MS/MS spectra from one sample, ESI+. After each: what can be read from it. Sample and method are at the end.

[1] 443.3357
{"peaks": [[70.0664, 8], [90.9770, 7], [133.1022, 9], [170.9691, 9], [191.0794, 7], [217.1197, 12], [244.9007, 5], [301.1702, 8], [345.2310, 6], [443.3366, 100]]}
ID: Unknown. Elutes at 19.1 min.

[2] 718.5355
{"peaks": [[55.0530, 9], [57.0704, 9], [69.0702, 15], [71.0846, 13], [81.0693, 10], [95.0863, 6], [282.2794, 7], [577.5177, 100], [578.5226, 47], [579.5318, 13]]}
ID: phosphatidylethanolamine; PE 34:1; C39H76NO8P; [M+H]+. Elutes at 19.1 min.
Fragment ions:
  m/z 57.0704 C4H9+
  m/z 69.0702 C5H9+
  m/z 81.0693 C6H9+
  m/z 95.0863 C7H11+
  m/z 282.2794 C18H36NO+
  m/z 577.5177 C37H69O4+

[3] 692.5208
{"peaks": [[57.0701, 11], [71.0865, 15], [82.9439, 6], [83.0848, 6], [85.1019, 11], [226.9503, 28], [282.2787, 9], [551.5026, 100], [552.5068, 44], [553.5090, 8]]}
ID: Level 3: PE 32:0 | C37H74NO8P | [M+H]+. Elutes at 19.2 min.
Fragment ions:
  m/z 57.0701 C4H9+
  m/z 71.0865 C5H11+
  m/z 83.0848 C6H11+
  m/z 85.1019 C6H13+
  m/z 282.2787 C18H36NO+
  m/z 551.5026 C35H67O4+

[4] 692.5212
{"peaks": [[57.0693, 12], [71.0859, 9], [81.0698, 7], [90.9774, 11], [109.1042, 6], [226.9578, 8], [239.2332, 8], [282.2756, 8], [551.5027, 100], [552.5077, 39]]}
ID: Fragments are those of a phosphatidylethanolamine. Mass fits PE 32:0, C37H74NO8P, as [M+H]+. Elutes at 19.2 min.
Fragment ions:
  m/z 57.0693 C4H9+
  m/z 71.0859 C5H11+
  m/z 81.0698 C6H9+
  m/z 551.5027 C35H67O4+

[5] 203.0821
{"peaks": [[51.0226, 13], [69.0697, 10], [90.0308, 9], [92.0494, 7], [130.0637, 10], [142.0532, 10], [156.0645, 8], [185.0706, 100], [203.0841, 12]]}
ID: Likely formula C11H10N2O2 ([M+H]+, ion C11H11N2O2+). Elutes at 19.1 min.
Fragment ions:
  m/z 51.0226 C4H3+
  m/z 92.0494 C6H6N+
  m/z 142.0532 C9H6N2+•
  m/z 185.0706 C11H9N2O+
  m/z 203.0841 C11H11N2O2+ (precursor)

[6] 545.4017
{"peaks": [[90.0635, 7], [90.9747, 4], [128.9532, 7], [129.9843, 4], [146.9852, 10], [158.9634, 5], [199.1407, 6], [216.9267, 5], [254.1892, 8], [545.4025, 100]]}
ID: No annotation. Elutes at 19.2 min.

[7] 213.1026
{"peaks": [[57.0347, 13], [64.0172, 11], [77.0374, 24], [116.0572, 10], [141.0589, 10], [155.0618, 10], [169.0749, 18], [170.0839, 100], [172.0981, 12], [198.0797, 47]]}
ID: Likely formula C13H12N2O ([M+H]+, ion C13H13N2O+). Elutes at 19.2 min.
Fragment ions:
  m/z 170.0839 C11H10N2+•
  m/z 198.0797 C12H10N2O+•
Structure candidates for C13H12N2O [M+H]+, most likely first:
  Harmine, COc1ccc2c(c1)[nH]c1c(C)nccc12, p=29%
  6-Methoxyharman, COc1ccc2[nH]c3c(C)nccc3c2c1, p=10%
  7-methoxy-1-methyl-2H-pyrido[3,4-b]indole, COc1ccc2c3cc[nH]c(C)c-3nc2c1, p=3%
  other, p=58%

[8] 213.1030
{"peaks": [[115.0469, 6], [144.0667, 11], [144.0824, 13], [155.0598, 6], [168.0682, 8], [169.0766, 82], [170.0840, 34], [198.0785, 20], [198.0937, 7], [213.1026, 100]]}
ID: [M+H]+ of Harmine (C13H12N2O); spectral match. COc1ccc2c(c1)[nH]c1c(C)nccc12. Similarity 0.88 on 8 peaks. Elutes at 19.1 min.
Fragment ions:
  m/z 155.0598 C10H7N2+
  m/z 169.0766 C11H9N2+
  m/z 170.0840 C11H10N2+•
  m/z 198.0785 C12H10N2O+•
  m/z 213.1026 C13H13N2O+ (precursor)

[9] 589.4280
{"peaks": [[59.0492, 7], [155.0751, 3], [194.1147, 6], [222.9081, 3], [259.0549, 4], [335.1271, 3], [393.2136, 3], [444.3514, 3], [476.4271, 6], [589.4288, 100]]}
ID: Unassigned. Elutes at 19.2 min.

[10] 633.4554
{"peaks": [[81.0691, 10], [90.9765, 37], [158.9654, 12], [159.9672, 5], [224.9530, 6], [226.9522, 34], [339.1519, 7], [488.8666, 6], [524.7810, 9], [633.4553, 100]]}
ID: Not annotated. Elutes at 19.1 min.

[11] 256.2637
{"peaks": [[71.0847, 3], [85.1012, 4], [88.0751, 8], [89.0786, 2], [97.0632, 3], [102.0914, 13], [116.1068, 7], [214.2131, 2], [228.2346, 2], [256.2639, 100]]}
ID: Likely formula C16H33NO ([M+H]+, ion C16H34NO+). Elutes at 19.1 min.
Fragment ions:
  m/z 71.0847 C5H11+
  m/z 85.1012 C6H13+
  m/z 88.0751 C4H10NO+
  m/z 102.0914 C5H12NO+
  m/z 116.1068 C6H14NO+
  m/z 256.2639 C16H34NO+ (precursor)

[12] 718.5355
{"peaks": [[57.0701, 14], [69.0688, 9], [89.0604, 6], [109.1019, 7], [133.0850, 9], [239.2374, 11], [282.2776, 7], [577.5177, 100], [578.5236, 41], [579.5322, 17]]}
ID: phosphatidylethanolamine; PE 34:1; C39H76NO8P; [M+H]+. Elutes at 19.3 min.
Fragment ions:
  m/z 57.0701 C4H9+
  m/z 109.1019 C8H13+
  m/z 239.2374 C16H31O+
  m/z 577.5177 C37H69O4+

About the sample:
Species: Pseudomonas aeruginosa
Mass spectrometer: timsTOF Pro
Study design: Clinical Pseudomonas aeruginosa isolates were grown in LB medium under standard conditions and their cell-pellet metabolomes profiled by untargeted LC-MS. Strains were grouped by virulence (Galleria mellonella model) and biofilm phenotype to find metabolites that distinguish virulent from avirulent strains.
Extract: methanol
Material: bacterial cell pellet
Medium: LB medium
Time: grown to OD600 about 2
Strain: isolate CH4528
Method: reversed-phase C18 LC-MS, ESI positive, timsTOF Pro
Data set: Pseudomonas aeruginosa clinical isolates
